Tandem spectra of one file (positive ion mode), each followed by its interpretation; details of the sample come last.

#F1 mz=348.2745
[79.054, 4] [C6H7+] [81.070, 11] [C6H9+] [85.101, 12] [C6H13+] [91.054, 4] [C7H7+] [93.070, 9] [C7H9+] [95.086, 17] [C7H11+] [97.065, 3] [97.101, 4] [99.080, 4] [C6H11O+] [105.070, 4] [C8H9+] [107.086, 6] [C8H11+] [109.101, 4] [111.117, 8] [C8H15+] [113.096, 16] [C7H13O+] [119.086, 3] [121.101, 19] [C9H13+] [139.112, 18] [C9H15O+] [147.117, 11] [C11H15+] [149.096, 4] [C10H13O+] [151.112, 6] [C10H15O+] [155.107, 5] [C9H15O2+] [157.122, 5] [C9H17O2+] [161.133, 3] [165.127, 12] [C11H17O+] [167.107, 6] [C10H15O2+] [183.138, 7] [C11H19O2+] [185.117, 14] [C10H17O3+] [186.113, 26] [C9H16NO3+] [193.122, 4] [203.128, 10] [C10H19O4+] [211.133, 10] [259.206, 5] [C18H27O+ (loss of H11NO4)] [264.163, 4] [277.216, 44] [C18H29O2+ (loss of H9NO3)] [295.227, 100] [C18H31O3+ (loss of 2 H2O + NH3)] [313.237, 7] [C18H33O4+ (loss of H2O + NH3)]
Result: The ion is C18H38NO5+. Estimated probability 0.99. RT = 9.2 min

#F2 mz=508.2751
[83.049, 100] [C5H7O+] [87.044, 8] [C4H7O2+] [95.086, 2] [101.060, 47] [C5H9O2+] [105.055, 2] [169.086, 18] [C9H13O3+] [183.102, 8] [C10H15O3+] [187.097, 10] [C9H15O4+] [201.112, 3] [205.107, 3] [212.237, 6] [C14H30N+] [287.149, 5] [C14H23O6+] [305.159, 2]
Result: Likely formula C23H38O11 ([M+NH4]+, ion C23H42NO11+). Class: Carboxylic acids and derivatives. Estimated probability 0.98. RT = 9.1 min

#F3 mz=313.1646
[87.044, 58] [C4H7O2+] [89.060, 3] [121.065, 100] [C8H9O+] [167.107, 2] [207.102, 54] [C12H15O3+]
Result: Best ion formula, uncertain: C16H25O6+. Estimated probability 0.85. RT = 8.9 min

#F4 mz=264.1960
[105.070, 4] [C8H9+] [115.075, 16] [C6H11O2+] [145.101, 7] [C11H13+] [187.112, 4] [205.122, 100] [C13H17O2+ (loss of C3H9N)] [223.133, 30] [247.169, 2] [264.196, 8] [C16H26NO2+ precursor]
Result: The ion is C16H26NO2+. Estimated probability 0.96. RT = 9.0 min

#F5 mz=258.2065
[79.054, 2] [81.070, 11] [C6H9+] [83.086, 8] [C6H11+] [93.070, 5] [C7H9+] [95.086, 9] [C7H11+] [97.065, 3] [97.101, 6] [C7H13+] [107.085, 9] [C8H11+] [109.101, 3] [111.080, 3] [121.101, 8] [C9H13+] [124.112, 2] [125.096, 2] [131.085, 3] [135.117, 2] [163.148, 24] [C12H19+ (loss of C2H9NO3)] [173.132, 10] [C13H17+ (loss of CH11NO3)] [180.175, 28] [C12H22N+ (loss of C2H6O3)] [181.159, 11] [C12H21O+ (loss of C2H7NO2)] [191.143, 2] [198.185, 4] [C12H24NO+ (loss of C2H4O2)] [208.170, 15] [C13H22NO+ (loss of CH6O2)] [226.180, 100] [C13H24NO2+ (loss of CH4O)]
Result: The ion is C14H28NO3+. Estimated probability 1.00. RT = 9.2 min

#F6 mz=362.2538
[81.070, 3] [93.070, 5] [C7H9+] [95.049, 5] [C6H7O+] [95.086, 7] [C7H11+] [97.065, 2] [99.044, 3] [105.070, 3] [119.086, 3] [123.081, 21] [C8H11O+] [137.096, 5] [C9H13O+] [147.081, 18] [C10H11O+] [165.091, 66] [C10H13O2+] [183.102, 100] [C10H15O3+] [275.201, 2]
Result: Likely formula C18H32O6 ([M+NH4]+, ion C18H36NO6+). Estimated probability 0.99. RT = 9.1 min

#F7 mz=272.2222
[81.070, 7] [C6H9+] [83.086, 5] [C6H11+] [85.101, 2] [93.070, 4] [95.086, 13] [C7H11+] [97.065, 2] [97.101, 4] [C7H13+] [100.076, 3] [107.086, 4] [C8H11+] [109.101, 11] [C8H13+] [111.080, 2] [111.117, 2] [121.101, 8] [C9H13+] [123.117, 3] [124.112, 4] [135.117, 9] [C10H15+] [138.128, 6] [C9H16N+] [149.133, 3] [152.144, 8] [C10H18N+] [166.159, 4] [C11H20N+] [191.180, 9] [C14H23+ (loss of CH7NO3)] [201.164, 2] [208.206, 23] [C14H26N+ (loss of CH2O2 + H2O)] [209.190, 4] [C14H25O+ (loss of CH5NO2)] [218.191, 4] [C15H24N+ (loss of 3 H2O)] [226.217, 5] [C14H28NO+ (loss of CH2O2)] [236.201, 12] [C15H26NO+ (loss of 2 H2O)] [237.185, 7] [C15H25O2+ (loss of H2O + NH3)] [254.212, 100] [C15H28NO2+ (loss of H2O)] [254.247, 9]
Result: Likely formula C15H29NO3 ([M+H]+, ion C15H30NO3+). Estimated probability 0.98. RT = 8.9 min.
Ranked candidates for C15H29NO3 [M+H]+: 0.16 15-amino-15-oxopentadecanoic acid, NC(=O)CCCCCCCCCCCCCC(=O)O (in silico); 0.84 something else

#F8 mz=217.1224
[77.006, 7] [83.086, 5] [C6H11+] [85.101, 3] [91.021, 5] [95.086, 2] [97.101, 7] [C7H13+] [105.037, 2] [109.101, 2] [111.117, 4] [119.053, 3] [133.068, 2] [157.101, 2] [161.060, 100] [C10H9O2+ (loss of C4H8)] [199.112, 3] [217.123, 37] [C14H17O2+ precursor]
Result: The ion is C14H17O2+. Estimated probability 1.00. RT = 9.2 min

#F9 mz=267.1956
[81.070, 5] [C6H9+] [83.086, 3] [85.065, 2] [91.054, 2] [93.070, 3] [95.086, 8] [C7H11+] [105.070, 2] [107.086, 8] [C8H11+] [109.065, 2] [109.101, 5] [C8H13+] [119.086, 5] [C9H11+] [121.101, 7] [C9H13+] [123.080, 2] [123.117, 3] [133.101, 12] [C10H13+] [135.117, 3] [142.123, 27] [147.117, 14] [C11H15+] [149.133, 4] [161.133, 10] [C12H17+] [163.148, 15] [C12H19+] [165.127, 4] [C11H17O+] [171.117, 2] [173.133, 3] [177.164, 8] [C13H21+ (loss of C3H6O3)] [189.128, 3] [189.164, 19] [C14H21+ (loss of C2H6O3)] [191.143, 3] [203.180, 16] [C15H23+ (loss of CH2O2 + H2O)] [207.174, 5] [C14H23O+ (loss of C2H4O2)] [213.164, 9] [C16H21+ (loss of 3 H2O)] [221.156, 3] [221.190, 13] [C15H25O+ (loss of CH2O2)] [231.174, 7] [C16H23O+ (loss of 2 H2O)] [249.185, 100] [C16H25O2+ (loss of H2O)] [267.195, 4] [C16H27O3+ precursor]
Result: Likely formula C16H26O3 ([M+H]+, ion C16H27O3+). Estimated probability 0.96. RT = 9.1 min

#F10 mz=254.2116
[79.054, 6] [C6H7+] [81.070, 22] [C6H9+] [83.086, 14] [C6H11+] [85.101, 4] [C6H13+] [93.070, 12] [C7H9+] [95.086, 33] [C7H11+] [97.065, 5] [C6H9O+] [97.101, 11] [C7H13+] [100.076, 4] [C5H10NO+] [107.086, 12] [C8H11+] [109.101, 27] [C8H13+] [110.096, 4] [C7H12N+] [111.081, 5] [C7H11O+] [111.117, 5] [C8H15+] [114.092, 4] [C6H12NO+] [119.086, 4] [C9H11+] [121.101, 20] [C9H13+] [123.117, 6] [C9H15+] [124.112, 9] [C8H14N+] [133.101, 4] [C10H13+] [135.117, 19] [C10H15+] [138.128, 13] [C9H16N+] [149.133, 7] [C11H17+] [152.143, 18] [C10H18N+] [166.159, 10] [C11H20N+ (loss of C4H8O2)] [190.167, 8] [191.179, 16] [C14H23+ (loss of CH5NO2)] [201.164, 4] [C15H21+ (loss of 2 H2O + NH3)] [208.206, 48] [C14H26N+ (loss of CH2O2)] [209.190, 9] [C14H25O+ (loss of CH3NO)] [218.163, 4] [218.190, 7] [C15H24N+ (loss of 2 H2O)] [226.217, 7] [C14H28NO+ (loss of CO)] [236.173, 9] [236.201, 18] [C15H26NO+ (loss of H2O)] [254.212, 100] [C15H28NO2+ precursor]
Result: The ion is C15H28NO2+. Estimated probability 0.99. RT = 8.9 min

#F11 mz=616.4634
[97.065, 3] [99.081, 5] [C6H11O+] [101.096, 4] [C6H13O+] [115.076, 17] [C6H11O2+] [117.091, 100] [C6H13O2+] [175.133, 44] [C9H19O3+] [233.175, 15] [C12H25O4+] [291.217, 3]
Result: PPG (10), CC(O)COC(C)COC(C)COC(C)COC(C)COC(C)COC(C)COC(C)COC(C)COC(C)CO or a close isomer (C30H62O11, [M+NH4]+). Estimated probability 0.95. RT = 9.2 min.
Ranked candidates for C30H62O11 [M+NH4]+: 0.48 PPG (10), CC(O)COC(C)COC(C)COC(C)COC(C)COC(C)COC(C)COC(C)COC(C)COC(C)CO; 0.10 CC(O)COC(C)COC(C)COC(C)COC(C)COCC(C)OCC(C)OCC(C)OCC(C)OCC(C)O; 0.42 something else

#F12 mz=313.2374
[79.054, 22] [C6H7+] [81.070, 46] [C6H9+] [83.086, 11] [C6H11+] [85.101, 50] [C6H13+] [91.054, 14] [C7H7+] [93.070, 39] [C7H9+] [95.086, 68] [C7H11+] [97.065, 13] [C6H9O+] [97.101, 15] [C7H13+] [99.080, 18] [C6H11O+] [105.070, 18] [C8H9+] [107.086, 28] [C8H11+] [109.101, 17] [C8H13+] [113.096, 54] [C7H13O+] [119.086, 16] [C9H11+] [121.101, 70] [C9H13+] [123.117, 10] [C9H15+] [131.086, 13] [C10H11+] [133.101, 16] [C10H13+] [135.117, 15] [C10H15+] [139.112, 47] [C9H15O+] [147.117, 33] [C11H15+] [149.096, 22] [C10H13O+] [151.112, 17] [C10H15O+] [155.107, 11] [161.133, 11] [C12H17+] [165.127, 31] [C11H17O+] [167.107, 18] [183.138, 11] [185.117, 22] [193.122, 12] [203.128, 17] [211.133, 19] [259.206, 11] [C18H27O+ (loss of 3 H2O)] [277.216, 77] [C18H29O2+ (loss of 2 H2O)] [295.227, 100] [C18H31O3+ (loss of H2O)]
Result: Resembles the [M+H-H2O]+ spectrum of FA 18:2;O3 (m/z 311.2217); the precursor differs by +H2. Ion formula C18H33O4+. The scaffold is a hypothesis. RT = 9.2 min

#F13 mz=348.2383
[95.049, 5] [C6H7O+] [111.081, 16] [C7H11O+] [153.091, 100] [C9H13O2+] [171.102, 37] [C9H15O3+] [213.112, 2]
Result: The ion is C17H34NO6+. Estimated probability 0.94. RT = 9.0 min

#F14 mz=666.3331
[81.070, 6] [C6H9+] [85.065, 6] [C5H9O+] [87.044, 24] [C4H7O2+] [95.086, 5] [C7H11+] [97.065, 6] [C6H9O+] [105.055, 3] [107.086, 5] [C8H11+] [109.065, 6] [C7H9O+] [109.101, 4] [C8H13+] [121.102, 4] [123.080, 4] [123.117, 4] [131.086, 3] [133.101, 3] [135.116, 3] [139.076, 3] [145.101, 4] [147.080, 3] [147.116, 4] [149.096, 4] [151.112, 5] [C10H15O+] [155.070, 100] [C8H11O3+] [163.076, 3] [167.107, 5] [C10H15O2+] [173.081, 13] [C8H13O4+] [191.092, 12] [C8H15O5+] [217.123, 3] [241.107, 16] [C12H17O5+] [259.118, 28] [C12H19O6+] [277.130, 7] [345.156, 17] [C16H25O8+] [363.165, 7] [C16H27O9+] [431.193, 5] [449.197, 3] [545.319, 3] [666.334, 7] [C30H52NO15+ precursor]
Result: Likely formula C30H48O15 ([M+NH4]+, ion C30H52NO15+). Estimated probability 0.97. RT = 9.0 min.
Ranked candidates for C30H48O15 [M+NH4]+: 0.14 CCOC(=O)CC(C)OC(=O)CC(C)OC(=O)CC(C)OC(=O)CC(C)OC(=O)CC(C)OC(=O)CC(C)OC(=O)CC(C)O (in silico); 0.86 something else

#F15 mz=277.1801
[79.054, 7] [C6H7+] [81.070, 18] [C6H9+] [93.070, 11] [C7H9+] [95.049, 8] [C6H7O+] [95.086, 13] [C7H11+] [105.070, 11] [C8H9+] [107.086, 16] [C8H11+] [109.065, 12] [C7H9O+] [109.101, 10] [C8H13+] [111.044, 16] [C6H7O2+] [119.086, 12] [C9H11+] [121.101, 12] [C9H13+] [123.080, 9] [C8H11O+] [131.086, 8] [C10H11+] [133.101, 13] [C10H13+] [135.080, 8] [C9H11O+] [135.117, 9] [C10H15+] [137.060, 100] [C8H9O2+] [143.086, 8] [C11H11+] [145.102, 7] [C11H13+] [147.117, 11] [C11H15+] [149.096, 10] [C10H13O+] [157.050, 11] [157.101, 10] [C12H13+] [159.117, 9] [C12H15+] [161.096, 16] [C11H13O+] [171.117, 11] [C13H15+] [171.138, 21] [C10H19O2+] [175.112, 11] [C12H15O+] [189.128, 8] [C13H17O+ (loss of C4H8O2)] [203.180, 7] [C15H23+ (loss of C2H2O3)] [231.138, 10] [C15H19O2+ (loss of C2H6O)] [231.174, 13] [C16H23O+ (loss of CH2O2)] [259.133, 11] [259.170, 19] [C17H23O2+ (loss of H2O)] [277.179, 44] [C17H25O3+ precursor]
Result: The ion is C17H25O3+. Estimated probability 1.00. RT = 9.0 min

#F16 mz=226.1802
[75.027, 8] [79.054, 7] [C6H7+] [81.070, 27] [C6H9+] [83.086, 22] [C6H11+] [85.065, 2] [C5H9O+] [86.060, 3] [91.054, 14] [C7H7+] [93.070, 12] [C7H9+] [95.086, 25] [C7H11+] [96.081, 3] [C6H10N+] [97.065, 7] [C6H9O+] [97.101, 15] [C7H13+] [100.076, 5] [C5H10NO+] [107.086, 20] [C8H11+] [109.101, 6] [C8H13+] [110.097, 5] [C7H12N+] [111.080, 8] [C7H11O+] [114.091, 5] [C6H12NO+] [121.101, 17] [C9H13+] [123.117, 3] [C9H15+] [124.112, 9] [C8H14N+] [125.096, 4] [C8H13O+] [128.107, 3] [C7H14NO+ (loss of C6H10O)] [131.086, 5] [C10H11+ (loss of C3H13NO2)] [135.117, 5] [C10H15+ (loss of C3H9NO2)] [138.128, 6] [C9H16N+ (loss of C4H8O2)] [163.148, 36] [C12H19+ (loss of CH5NO2)] [173.133, 10] [C13H17+ (loss of 2 H2O + NH3)] [180.175, 81] [C12H22N+ (loss of CH2O2)] [181.159, 12] [C12H21O+ (loss of CH3NO)] [185.101, 4] [190.159, 4] [C13H20N+ (loss of 2 H2O)] [194.106, 4] [198.185, 9] [208.170, 18] [C13H22NO+ (loss of H2O)] [226.180, 100] [C13H24NO2+ precursor]
Result: Level 3: related to the [M+H-H2O]+ ion of Brassylic acid, O=C(O)CCCCCCCCCCCC(=O)O, with +HN -O (-0.9840 Da). Ion formula C13H24NO2+. Probably O replaced by NH (such as acid to amide); the site is not known. The link is tentative. RT = 9.2 min

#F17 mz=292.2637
[81.070, 4] [83.086, 2] [95.086, 4] [97.065, 3] [107.086, 3] [109.101, 3] [121.065, 3] [121.101, 2] [127.075, 5] [135.081, 6] [C9H11O+] [135.117, 3] [145.101, 2] [149.096, 8] [C10H13O+] [163.112, 57] [C11H15O+] [169.159, 2] [177.128, 11] [C12H17O+] [191.143, 15] [C13H19O+] [247.206, 100] [C17H27O+ (loss of C2H7N)] [251.145, 9] [257.163, 2] [292.265, 71] [C19H34NO+ precursor]
Result: The ion is C19H34NO+. Estimated probability 1.00. RT = 9.1 min

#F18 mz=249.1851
[81.070, 6] [C6H9+] [83.086, 2] [C6H11+] [93.070, 3] [C7H9+] [95.086, 11] [C7H11+] [105.070, 3] [C8H9+] [107.086, 12] [C8H11+] [109.101, 6] [C8H13+] [119.086, 7] [C9H11+] [121.101, 10] [C9H13+] [123.117, 4] [C9H15+] [133.101, 20] [C10H13+] [135.117, 4] [C10H15+] [145.101, 2] [C11H13+] [147.117, 22] [C11H15+] [149.133, 5] [C11H17+] [151.112, 2] [C10H15O+ (loss of C6H10O)] [161.042, 3] [161.133, 15] [C12H17+ (loss of C4H8O2)] [163.148, 23] [C12H19+ (loss of C4H6O2)] [165.128, 7] [C11H17O+ (loss of C5H8O)] [171.117, 3] [C13H15+ (loss of C3H10O2)] [173.133, 4] [C13H17+ (loss of C3H8O2)] [175.058, 10] [177.164, 13] [C13H21+ (loss of C3H4O2)] [179.143, 3] [C12H19O+ (loss of C4H6O)] [189.074, 7] [189.164, 28] [C14H21+ (loss of C2H4O2)] [191.143, 3] [C13H19O+ (loss of C3H6O)] [203.089, 2] [203.180, 24] [C15H23+ (loss of CH2O2)] [207.174, 7] [C14H23O+ (loss of C2H2O)] [213.164, 11] [C16H21+ (loss of 2 H2O)] [221.190, 18] [C15H25O+ (loss of CO)] [231.140, 2] [231.174, 11] [C16H23O+ (loss of H2O)] [249.185, 100] [C16H25O2+ precursor]
Result: The ion is C16H25O2+. Estimated probability 1.00. RT = 9.1 min

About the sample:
Source given for the study: environmental samples
MS platform: Q Exactive
Study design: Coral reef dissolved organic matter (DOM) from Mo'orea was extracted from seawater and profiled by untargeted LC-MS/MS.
Setting: coral reef, Mo'orea
Material: seawater DOM (PPL extract)
Method: Q Exactive LC-MS/MS, PPL extract
Study: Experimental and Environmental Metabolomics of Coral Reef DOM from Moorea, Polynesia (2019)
